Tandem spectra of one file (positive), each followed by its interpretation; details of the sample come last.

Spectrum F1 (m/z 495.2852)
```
404.222:100 "C26H30NO3+ loss of C3H9NO2";
386.212:73 "C26H28NO2+ loss of C3H11NO3";
154.050:61 "C7H8NO3+";
422.233:54 "C26H32NO4+ loss of C3H7NO";
281.190:43 "C20H25O+";
253.195:41 "C19H25+";
477.275:35 "C29H37N2O4+ loss of H2O";
263.180:34 "C20H23+";
460.247:28 "C29H34NO4+ loss of H2O + NH3";
376.228:26 "C25H30NO2+ loss of C4H9NO3";
459.264:25 "C29H35N2O3+ loss of 2 H2O";
279.175:25 "C20H23O+";
394.238:24 "C25H32NO3+ loss of C4H7NO2";
323.201:23 "C22H27O2+ loss of C7H12N2O3";
495.286:23 "precursor";
183.076:23 "C8H11N2O3+";
305.190:21 "C22H25O+ loss of C7H14N2O4";
100.039:20 "C4H6NO2+";
405.226:18;
251.180:16 "C19H23+";
336.196:15 "C22H26NO2+ loss of C7H13NO3";
442.237:15 "C29H32NO3+ loss of 2 H2O + NH3";
229.159:12 "C16H21O+";
423.236:12;
123.117:12 "C9H15+";
387.216:12;
192.066:11 "C10H10NO3+";
138.055:11 "C7H8NO2+"
```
The ion is C29H39N2O5+. It comes off at 6.4 min.

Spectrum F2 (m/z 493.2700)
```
420.217:100 "C26H30NO4+ loss of C3H7NO";
402.207:82 "C26H28NO3+ loss of C3H9NO2";
392.222:74 "C25H30NO3+ loss of C4H7NO2";
475.260:69 "C29H35N2O4+ loss of H2O";
218.045:67 "C11H8NO4+";
493.270:64 "precursor";
458.232:61 "C29H32NO4+ loss of H2O + NH3";
251.180:49 "C19H23+";
374.212:46 "C25H28NO2+ loss of C4H9NO3";
229.159:39 "C16H21O+";
279.174:39 "C20H23O+";
144.029:38 "C5H6NO4+";
321.185:36 "C22H25O2+ loss of C7H12N2O3";
227.143:33 "C16H19O+";
293.190:31 "C21H25O+";
178.050:29 "C9H8NO3+";
430.238:28 "C28H32NO3+ loss of CH5NO2";
230.081:27 "C13H12NO3+";
192.066:27 "C10H10NO3+";
100.039:26 "C4H6NO2+";
109.101:23 "C8H13+";
199.071:23 "C8H11N2O4+";
295.206:23 "C21H27O+ loss of C8H10N2O4";
440.222:22 "C29H30NO3+ loss of 2 H2O + NH3";
182.045:21 "C8H8NO4+";
267.211:20 "C20H27+";
457.249:20 "C29H33N2O3+ loss of 2 H2O";
107.049:19 "C7H7O+"
```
The ion is C29H37N2O5+. It comes off at 6.4 min.

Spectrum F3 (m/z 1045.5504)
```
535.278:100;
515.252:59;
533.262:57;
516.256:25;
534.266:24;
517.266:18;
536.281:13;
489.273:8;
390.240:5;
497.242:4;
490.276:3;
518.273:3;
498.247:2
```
No annotation. It comes off at 6.4 min.

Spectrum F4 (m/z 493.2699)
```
420.217:100 "C26H30NO4+ loss of C3H7NO";
402.207:73 "C26H28NO3+ loss of C3H9NO2";
392.222:72 "C25H30NO3+ loss of C4H7NO2";
218.045:72 "C11H8NO4+";
475.260:72 "C29H35N2O4+ loss of H2O";
458.232:64 "C29H32NO4+ loss of H2O + NH3";
493.270:61 "precursor";
251.180:46 "C19H23+";
229.159:45 "C16H21O+";
279.175:43 "C20H23O+";
374.212:42 "C25H28NO2+ loss of C4H9NO3";
321.185:39 "C22H25O2+ loss of C7H12N2O3";
144.029:36 "C5H6NO4+";
430.238:34 "C28H32NO3+ loss of CH5NO2";
227.143:34 "C16H19O+";
178.050:34 "C9H8NO3+";
293.190:33 "C21H25O+";
192.066:30 "C10H10NO3+";
230.081:30 "C13H12NO3+";
440.222:27 "C29H30NO3+ loss of 2 H2O + NH3";
100.039:26 "C4H6NO2+";
109.101:24 "C8H13+";
182.045:23 "C8H8NO4+";
199.071:22 "C8H11N2O4+";
457.249:22 "C29H33N2O3+ loss of 2 H2O";
295.206:22 "C21H27O+ loss of C8H10N2O4";
107.049:22 "C7H7O+";
378.207:20 "C24H28NO3+ loss of C5H9NO2"
```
The ion is C29H37N2O5+. It comes off at 6.5 min.

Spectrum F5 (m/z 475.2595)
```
458.232:100 "C29H32NO4+ loss of NH3";
230.081:79 "C13H12NO3+";
475.260:79 "precursor";
107.049:34 "C7H7O+";
430.238:34 "C28H32NO3+ loss of CH3NO";
182.045:32 "C8H8NO4+";
440.222:31 "C29H30NO3+ loss of H2O + NH3";
229.159:29 "C16H21O+";
459.238:20;
123.117:20 "C9H15+";
159.081:20 "C11H11O+";
109.101:19 "C8H13+";
164.034:19 "C8H6NO3+";
457.250:19 "C29H33N2O3+ loss of H2O";
279.174:18 "C20H23O+ loss of C9H12N2O3";
145.065:16 "C10H9O+";
181.061:16 "C8H9N2O3+";
138.055:16 "C7H8NO2+";
227.143:14 "C16H19O+";
412.227:13 "C28H30NO2+ loss of CH5NO2";
173.096:12 "C12H13O+";
414.243:12 "C28H32NO2+ loss of CH3NO2";
321.185:12 "C22H25O2+ loss of C7H10N2O2";
121.101:10 "C9H13+";
242.081:9 "C14H12NO3+";
123.080:9 "C8H11O+";
378.207:9 "C24H28NO3+ loss of C5H7NO";
293.190:9 "C21H25O+ loss of C8H10N2O3"
```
The ion is C29H35N2O4+. It comes off at 6.5 min.

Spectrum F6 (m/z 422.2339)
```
404.223:100 "C26H30NO3+ loss of H2O";
281.190:69 "C20H25O+ loss of C6H7NO3";
154.050:66 "C7H8NO3+";
422.233:63 "precursor";
386.212:51 "C26H28NO2+ loss of 2 H2O";
253.195:45 "C19H25+ loss of C7H7NO4";
263.180:39 "C20H23+ loss of C6H9NO4";
100.039:29 "C4H6NO2+";
323.201:28 "C22H27O2+ loss of C4H5NO2";
376.228:25 "C25H30NO2+ loss of CH2O2";
115.076:23 "C6H11O2+";
123.081:23 "C8H11O+";
144.029:22 "C5H6NO4+";
121.101:20 "C9H13+";
101.060:20 "C5H9O2+";
279.175:18 "C20H23O+ loss of C6H9NO3";
268.097:16 "C16H14NO3+ loss of C10H18O";
109.101:15 "C8H13+";
113.060:14 "C6H9O2+";
111.080:14 "C7H11O+";
142.050:14 "C6H8NO3+";
109.065:14 "C7H9O+";
123.117:12 "C9H15+";
127.075:12 "C7H11O2+";
125.060:12 "C7H9O2+";
405.227:11;
403.210:11;
282.194:10
```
The ion is C26H32NO4+. It comes off at 6.5 min.

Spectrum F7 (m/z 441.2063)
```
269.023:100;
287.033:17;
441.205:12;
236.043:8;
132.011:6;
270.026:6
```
Unknown. It comes off at 6.5 min.

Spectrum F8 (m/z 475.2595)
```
458.232:100 "C29H32NO4+ loss of NH3";
475.260:89 "precursor";
230.081:67 "C13H12NO3+";
182.045:40 "C8H8NO4+";
430.238:33 "C28H32NO3+ loss of CH3NO";
107.049:29 "C7H7O+";
229.159:28 "C16H21O+";
457.249:27 "C29H33N2O3+ loss of H2O";
145.065:25 "C10H9O+";
440.222:24 "C29H30NO3+ loss of H2O + NH3";
181.061:22 "C8H9N2O3+";
164.034:22 "C8H6NO3+";
123.117:19 "C9H15+";
159.081:18 "C11H11O+";
279.174:18 "C20H23O+ loss of C9H12N2O3";
109.101:17 "C8H13+";
173.096:16 "C12H13O+";
459.236:16;
138.055:15 "C7H8NO2+";
412.227:14 "C28H30NO2+ loss of CH5NO2";
227.143:14 "C16H19O+";
121.101:13 "C9H13+";
321.185:12 "C22H25O2+ loss of C7H10N2O2";
446.233:12 "C28H32NO4+ loss of CH3N";
242.082:11 "C14H12NO3+";
123.080:10 "C8H11O+";
378.207:9 "C24H28NO3+ loss of C5H7NO";
402.207:9 "C26H28NO3+ loss of C3H7NO"
```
The ion is C29H35N2O4+. It comes off at 6.6 min.

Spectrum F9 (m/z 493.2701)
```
420.217:100 "C26H30NO4+ loss of C3H7NO";
402.207:89 "C26H28NO3+ loss of C3H9NO2";
475.260:87 "C29H35N2O4+ loss of H2O";
392.222:83 "C25H30NO3+ loss of C4H7NO2";
493.270:74 "precursor";
458.232:71 "C29H32NO4+ loss of H2O + NH3";
218.045:66 "C11H8NO4+";
251.180:53 "C19H23+";
374.212:52 "C25H28NO2+ loss of C4H9NO3";
279.175:49 "C20H23O+";
229.159:46 "C16H21O+";
321.185:45 "C22H25O2+ loss of C7H12N2O3";
144.029:41 "C5H6NO4+";
430.238:37 "C28H32NO3+ loss of CH5NO2";
227.143:37 "C16H19O+";
230.081:33 "C13H12NO3+";
192.066:33 "C10H10NO3+";
178.050:32 "C9H8NO3+";
109.101:31 "C8H13+";
293.190:29 "C21H25O+";
100.039:28 "C4H6NO2+";
267.211:25 "C20H27+";
199.071:24 "C8H11N2O4+";
295.206:24 "C21H27O+ loss of C8H10N2O4";
440.222:24 "C29H30NO3+ loss of 2 H2O + NH3";
182.045:24 "C8H8NO4+";
164.034:24 "C8H6NO3+";
457.249:24 "C29H33N2O3+ loss of 2 H2O"
```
The ion is C29H37N2O5+. It comes off at 6.7 min.

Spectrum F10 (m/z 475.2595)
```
458.232:100 "C29H32NO4+ loss of NH3";
230.082:94 "C13H12NO3+";
475.260:76 "precursor";
182.045:46 "C8H8NO4+";
229.159:45 "C16H21O+";
107.049:45 "C7H7O+";
440.222:36 "C29H30NO3+ loss of H2O + NH3";
123.081:34 "C8H11O+";
430.238:32 "C28H32NO3+ loss of CH3NO";
109.101:32 "C8H13+";
123.117:27 "C9H15+";
159.081:24 "C11H11O+";
457.250:23 "C29H33N2O3+ loss of H2O";
181.061:23 "C8H9N2O3+";
113.060:22 "C6H9O2+";
279.175:21 "C20H23O+ loss of C9H12N2O3";
173.096:21 "C12H13O+";
138.055:20 "C7H8NO2+";
145.065:20 "C10H9O+";
164.034:19 "C8H6NO3+";
412.228:18 "C28H30NO2+ loss of CH5NO2";
121.101:15 "C9H13+";
459.237:15;
169.086:14 "C9H13O3+";
321.185:14 "C22H25O2+ loss of C7H10N2O2";
446.234:14 "C28H32NO4+ loss of CH3N";
414.244:13 "C28H32NO2+ loss of CH3NO2";
227.143:13 "C16H19O+"
```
The ion is C29H35N2O4+. It comes off at 6.7 min.

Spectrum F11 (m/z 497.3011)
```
139.087:100 "C7H11N2O+";
461.280:75 "C29H37N2O3+ loss of 2 H2O";
479.291:65 "C29H39N2O4+ loss of H2O";
193.097:51 "C10H13N2O2+";
183.076:50 "C8H11N2O3+";
181.097:38 "C9H13N2O2+";
443.270:37 "C29H35N2O2+ loss of 3 H2O";
281.190:33 "C20H25O+";
253.195:30 "C19H25+";
323.201:30 "C22H27O2+ loss of C7H14N2O3";
497.301:22 "precursor";
164.071:16 "C9H10NO2+";
462.285:16;
433.285:16 "C28H37N2O2+ loss of CH2O2 + H2O";
480.295:15;
122.060:13 "C7H8NO+";
263.180:13 "C20H23+";
305.190:13 "C22H25O+ loss of C7H16N2O4";
279.175:11 "C20H23O+";
426.242:11 "C29H32NO2+ loss of H9NO3";
140.071:11 "C7H10NO2+";
444.253:9 "C29H34NO3+ loss of 2 H2O + NH3";
157.097:9 "C7H13N2O2+";
415.274:9 "C28H35N2O+ loss of CH6O4";
255.211:8 "C19H27+";
295.206:8 "C21H27O+";
194.081:8 "C10H12NO3+";
425.259:8 "C29H33N2O+ loss of H8O4"
```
Likely formula C29H40N2O5 ([M+H]+, ion C29H41N2O5+). It comes off at 6.7 min.

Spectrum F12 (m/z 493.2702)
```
420.217:100 "C26H30NO4+ loss of C3H7NO";
475.260:80 "C29H35N2O4+ loss of H2O";
402.207:78 "C26H28NO3+ loss of C3H9NO2";
392.222:75 "C25H30NO3+ loss of C4H7NO2";
493.270:63 "precursor";
458.232:63 "C29H32NO4+ loss of H2O + NH3";
218.045:60 "C11H8NO4+";
229.159:46 "C16H21O+";
279.174:44 "C20H23O+";
251.180:43 "C19H23+";
374.212:42 "C25H28NO2+ loss of C4H9NO3";
321.185:39 "C22H25O2+ loss of C7H12N2O3";
227.143:35 "C16H19O+";
144.029:35 "C5H6NO4+";
430.238:34 "C28H32NO3+ loss of CH5NO2";
230.081:32 "C13H12NO3+";
293.190:30 "C21H25O+";
100.039:29 "C4H6NO2+";
178.050:29 "C9H8NO3+";
440.222:29 "C29H30NO3+ loss of 2 H2O + NH3";
109.101:25 "C8H13+";
199.071:25 "C8H11N2O4+";
192.065:24 "C10H10NO3+";
295.206:24 "C21H27O+ loss of C8H10N2O4";
182.045:22 "C8H8NO4+";
138.055:21 "C7H8NO2+";
457.248:20 "C29H33N2O3+ loss of 2 H2O";
123.117:19 "C9H15+"
```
The ion is C29H37N2O5+. It comes off at 6.7 min.

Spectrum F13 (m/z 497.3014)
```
139.087:100 "C7H11N2O+";
461.280:74 "C29H37N2O3+ loss of 2 H2O";
479.291:65 "C29H39N2O4+ loss of H2O";
183.076:59 "C8H11N2O3+";
193.097:46 "C10H13N2O2+";
181.097:36 "C9H13N2O2+";
443.269:36 "C29H35N2O2+ loss of 3 H2O";
281.190:34 "C20H25O+";
253.195:29 "C19H25+";
323.201:27 "C22H27O2+ loss of C7H14N2O3";
497.301:24 "precursor";
164.071:17 "C9H10NO2+";
433.285:15 "C28H37N2O2+ loss of CH2O2 + H2O";
480.295:15;
462.286:14;
122.060:13 "C7H8NO+";
263.180:13 "C20H23+";
140.071:12 "C7H10NO2+";
279.174:12 "C20H23O+";
305.190:11 "C22H25O+ loss of C7H16N2O4";
426.242:11;
157.097:10 "C7H13N2O2+";
444.248:9;
295.206:9 "C21H27O+";
415.274:8;
299.201:8 "C20H27O2+ loss of C9H14N2O3";
425.259:8;
255.211:8
```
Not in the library, but it fragments like a known compound (CCC1C(C)CC2C3CC4=CCC(=O)c5c(O)[nH]c(c5O)CCCNC(=O)C=CCC4C3C3OC3C12) offset by +2.0157 = +H2. 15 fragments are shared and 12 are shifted. Formula C29H40N2O5, [M+H]+. The formula is firmer than the structure. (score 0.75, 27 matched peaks). It comes off at 6.8 min.

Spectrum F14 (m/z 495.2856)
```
183.077:100 "C8H11N2O3+";
477.275:74 "C29H37N2O4+ loss of H2O";
459.265:56 "C29H35N2O3+ loss of 2 H2O";
139.087:54 "C7H11N2O+";
279.175:40 "C20H23O+";
229.159:39 "C16H21O+";
495.286:27 "precursor";
404.222:26 "C26H30NO3+ loss of C3H9NO2";
293.190:25 "C21H25O+";
441.254:24 "C29H33N2O2+ loss of 3 H2O";
253.195:24 "C19H25+";
184.061:22 "C8H10NO4+";
321.185:22 "C22H25O2+ loss of C7H14N2O3";
251.180:21 "C19H23+";
227.143:21 "C16H19O+";
201.087:20 "C8H13N2O4+";
442.235:20;
386.212:18 "C26H28NO2+ loss of C3H11NO3";
107.049:17 "C7H7O+";
109.101:17 "C8H13+";
478.282:17 "C29H38N2O4+•";
140.071:16 "C7H10NO2+";
154.050:16 "C7H8NO3+";
417.254:15 "C27H33N2O2+ loss of C2H6O3";
460.249:15 "C29H34NO4+ loss of H2O + NH3";
121.101:14 "C9H13+";
422.233:14 "C26H32NO4+ loss of C3H7NO";
281.190:14 "C20H25O+"
```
The ion is C29H39N2O5+. It comes off at 6.9 min.

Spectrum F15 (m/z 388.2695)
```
214.144:100 "C11H20NO3+ loss of C9H18O3";
139.112:62 "C9H15O+";
232.154:23 "C11H22NO4+ loss of C9H16O2";
121.101:16 "C9H13+";
111.117:11 "C8H15+";
215.147:7;
168.138:4;
140.115:4;
196.133:2
```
Likely formula C20H37NO6 ([M+H]+, ion C20H38NO6+). Class: Carboxylic acids and derivatives. It comes off at 7.0 min.

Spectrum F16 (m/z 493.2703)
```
420.217:100 "C26H30NO4+ loss of C3H7NO";
402.207:84 "C26H28NO3+ loss of C3H9NO2";
458.232:70 "C29H32NO4+ loss of H2O + NH3";
493.271:69 "precursor";
392.222:68 "C25H30NO3+ loss of C4H7NO2";
475.260:68 "C29H35N2O4+ loss of H2O";
279.174:56 "C20H23O+";
218.045:52 "C11H8NO4+";
147.080:51 "C10H11O+";
251.180:48 "C19H23+";
173.096:43 "C12H13O+";
321.185:43 "C22H25O2+ loss of C7H12N2O3";
229.159:42 "C16H21O+";
374.212:42 "C25H28NO2+ loss of C4H9NO3";
293.190:35 "C21H25O+";
109.101:35 "C8H13+";
145.065:34 "C10H9O+";
227.143:33 "C16H19O+";
230.082:32 "C13H12NO3+";
144.029:32 "C5H6NO4+";
107.049:32 "C7H7O+";
178.050:30 "C9H8NO3+";
100.039:28 "C4H6NO2+";
295.206:27 "C21H27O+ loss of C8H10N2O4";
430.237:27 "C28H32NO3+ loss of CH5NO2";
123.117:26 "C9H15+";
192.066:26 "C10H10NO3+";
199.071:24 "C8H11N2O4+"
```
The ion is C29H37N2O5+. It comes off at 7.0 min.

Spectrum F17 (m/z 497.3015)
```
139.087:100 "C7H11N2O+";
479.291:84 "C29H39N2O4+ loss of H2O";
461.280:75 "C29H37N2O3+ loss of 2 H2O";
183.077:59 "C8H11N2O3+";
193.097:38 "C10H13N2O2+";
281.190:38 "C20H25O+";
443.269:34 "C29H35N2O2+ loss of 3 H2O";
323.201:30 "C22H27O2+ loss of C7H14N2O3";
253.195:30 "C19H25+";
497.302:29 "precursor";
181.097:29 "C9H13N2O2+";
480.295:18;
164.071:15 "C9H10NO2+";
433.285:15 "C28H37N2O2+ loss of CH2O2 + H2O";
122.060:15 "C7H8NO+";
305.190:15 "C22H25O+ loss of C7H16N2O4";
263.180:14 "C20H23+";
140.071:14 "C7H10NO2+";
279.174:12 "C20H23O+";
462.287:12;
295.206:11 "C21H27O+";
426.241:11;
157.097:11 "C7H13N2O2+";
444.249:10;
109.101:9 "C8H13+";
182.081:8 "C9H12NO3+";
255.211:8;
415.275:8
```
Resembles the [M+H]+ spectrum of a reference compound (CCC1C(C)CC2C3CC4=CCC(=O)c5c(O)[nH]c(c5O)CCCNC(=O)C=CCC4C3C3OC3C12, m/z 495.2853); the precursor differs by +H2. (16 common, 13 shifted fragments) Ion C29H41N2O5+, neutral C29H40N2O5. The formula is firmer than the structure. It comes off at 7.0 min.

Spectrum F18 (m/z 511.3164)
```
153.102:100 "C8H13N2O+";
475.296:73 "C30H39N2O3+ loss of 2 H2O";
493.306:67 "C30H41N2O4+ loss of H2O";
197.092:52 "C9H13N2O3+";
207.113:51 "C11H15N2O2+";
195.113:39 "C10H15N2O2+";
457.285:33 "C30H37N2O2+ loss of 3 H2O";
281.190:25 "C20H25O+";
253.195:23 "C19H25+";
511.317:20 "precursor";
494.310:19;
476.301:17;
323.201:16 "C22H27O2+ loss of C8H16N2O3";
447.301:14 "C29H39N2O2+ loss of CH2O2 + H2O";
164.071:14 "C9H10NO2+";
122.060:10 "C7H8NO+";
279.175:10 "C20H23O+";
255.211:9 "C19H27+";
305.190:8 "C22H25O+";
444.253:8 "C29H34NO3+ loss of CH9NO2";
299.201:7 "C20H27O2+";
263.180:7 "C20H23+";
295.206:7 "C21H27O+";
178.086:7 "C10H12NO2+";
439.275:7 "C30H35N2O+ loss of H8O4";
429.290:7 "C29H37N2O+ loss of CH6O4";
154.086:6 "C8H12NO2+";
440.256:6
```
The ion is C30H43N2O5+. It comes off at 7.0 min.

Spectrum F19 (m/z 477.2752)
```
173.096:100 "C12H13O+";
477.276:56 "precursor";
145.065:53 "C10H9O+";
183.077:48 "C8H11N2O3+";
459.264:38 "C29H35N2O3+ loss of H2O";
123.081:37 "C8H11O+";
131.049:28 "C9H7O+";
279.175:25 "C20H23O+ loss of C9H14N2O3";
460.243:25;
113.060:24 "C6H9O2+";
101.060:23 "C5H9O2+";
107.049:22 "C7H7O+";
139.087:21 "C7H11N2O+";
111.081:21 "C7H11O+";
229.159:20 "C16H21O+";
227.143:19 "C16H19O+";
115.075:18 "C6H11O2+";
109.101:17 "C8H13+";
139.075:16 "C8H11O2+";
251.180:14 "C19H23+";
145.101:14 "C11H13+";
123.117:13 "C9H15+";
414.242:13 "C28H32NO2+ loss of CH5NO2";
442.238:12 "C29H32NO3+ loss of H2O + NH3";
121.101:12 "C9H13+";
138.055:12 "C7H8NO2+";
169.086:12 "C9H13O3+";
295.205:12 "C21H27O+ loss of C8H10N2O3"
```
Likely formula C29H36N2O4 ([M+H]+, ion C29H37N2O4+). It comes off at 7.1 min.

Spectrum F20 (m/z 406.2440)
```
123.081:100 "C8H11O+";
169.086:71 "C9H13O3+";
113.060:63 "C6H9O2+";
115.076:49 "C6H11O2+";
111.080:40 "C7H11O+";
109.065:38 "C7H9O+";
214.144:36 "C11H20NO3+ loss of C8H16O5";
127.075:35 "C7H11O2+";
137.096:33 "C9H13O+";
406.244:30 "precursor";
123.117:29 "C9H15+";
139.075:27 "C8H11O2+";
141.091:26 "C8H13O2+";
101.060:25 "C5H9O2+";
139.112:25 "C9H15O+";
135.117:19 "C10H15+";
107.086:19 "C8H11+";
125.060:17 "C7H9O2+";
119.086:16 "C9H11+";
183.102:16 "C10H15O3+";
179.107:16 "C11H15O2+";
224.136:15;
259.113:15;
121.101:15 "C9H13+";
149.133:14 "C11H17+";
125.007:14 "C2H5O6+";
403.782:14;
192.926:13
```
The ion is C19H36NO8+. It comes off at 7.1 min.

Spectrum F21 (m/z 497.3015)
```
139.087:100 "C7H11N2O+";
479.291:78 "C29H39N2O4+ loss of H2O";
461.280:76 "C29H37N2O3+ loss of 2 H2O";
183.077:59 "C8H11N2O3+";
281.190:39 "C20H25O+";
193.097:35 "C10H13N2O2+";
443.270:32 "C29H35N2O2+ loss of 3 H2O";
181.097:31 "C9H13N2O2+";
253.195:29 "C19H25+";
323.201:29 "C22H27O2+ loss of C7H14N2O3";
497.302:26 "precursor";
480.295:17;
140.071:16 "C7H10NO2+";
122.060:14 "C7H8NO+";
433.286:14 "C28H37N2O2+ loss of CH2O2 + H2O";
444.249:12;
426.242:12;
462.287:12;
164.071:12 "C9H10NO2+";
305.191:11 "C22H25O+ loss of C7H16N2O4";
263.180:11 "C20H23+";
279.175:11 "C20H23O+";
295.206:10 "C21H27O+";
194.081:9 "C10H12NO3+";
157.097:8 "C7H13N2O2+";
255.211:8;
269.190:7 "C19H25O+";
299.201:7 "C20H27O2+ loss of C9H14N2O3"
```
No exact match. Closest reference: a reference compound, CCC1C(C)CC2C3CC4=CCC(=O)c5c(O)[nH]c(c5O)CCCNC(=O)C=CCC4C3C3OC3C12 ([M+H]+ 495.2853), shifted by +2.0157 (+H2). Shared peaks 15, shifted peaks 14. Ion C29H41N2O5+, neutral C29H40N2O5. Treat the relationship as a lead only. It comes off at 7.2 min.

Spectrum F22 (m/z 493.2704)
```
173.096:100 "C12H13O+";
145.065:69 "C10H9O+";
420.217:53 "C26H30NO4+ loss of C3H7NO";
402.207:43 "C26H28NO3+ loss of C3H9NO2";
475.260:41 "C29H35N2O4+ loss of H2O";
131.049:40 "C9H7O+";
493.270:33 "precursor";
392.222:33 "C25H30NO3+ loss of C4H7NO2";
458.233:33 "C29H32NO4+ loss of H2O + NH3";
218.045:31 "C11H8NO4+";
374.212:26 "C25H28NO2+ loss of C4H9NO3";
107.049:25 "C7H7O+";
145.101:23 "C11H13+";
229.159:23 "C16H21O+";
279.175:22 "C20H23O+";
251.180:21 "C19H23+";
144.029:20 "C5H6NO4+";
109.101:18 "C8H13+";
321.185:18 "C22H25O2+ loss of C7H12N2O3";
227.143:17 "C16H19O+";
430.238:17 "C28H32NO3+ loss of CH5NO2";
230.082:15 "C13H12NO3+";
293.190:15 "C21H25O+";
440.222:14 "C29H30NO3+ loss of 2 H2O + NH3";
117.070:14 "C9H9+";
178.050:14 "C9H8NO3+";
123.081:14 "C8H11O+";
253.196:13 "C19H25+"
```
Likely formula C29H36N2O5 ([M+H]+, ion C29H37N2O5+). It comes off at 7.3 min.

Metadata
Organism or sample type: Mitsuaria sp. BK045
Mass spectrometer: Q Exactive
Study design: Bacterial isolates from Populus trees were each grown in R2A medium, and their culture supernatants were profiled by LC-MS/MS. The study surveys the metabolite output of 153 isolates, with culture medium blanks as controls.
Strain: Mitsuaria sp. BK045
Extract: methanol-water (1:1)
Medium: R2A
Material: culture supernatant
Method: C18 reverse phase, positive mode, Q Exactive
Data set: Populus trees 153 microbial isolates
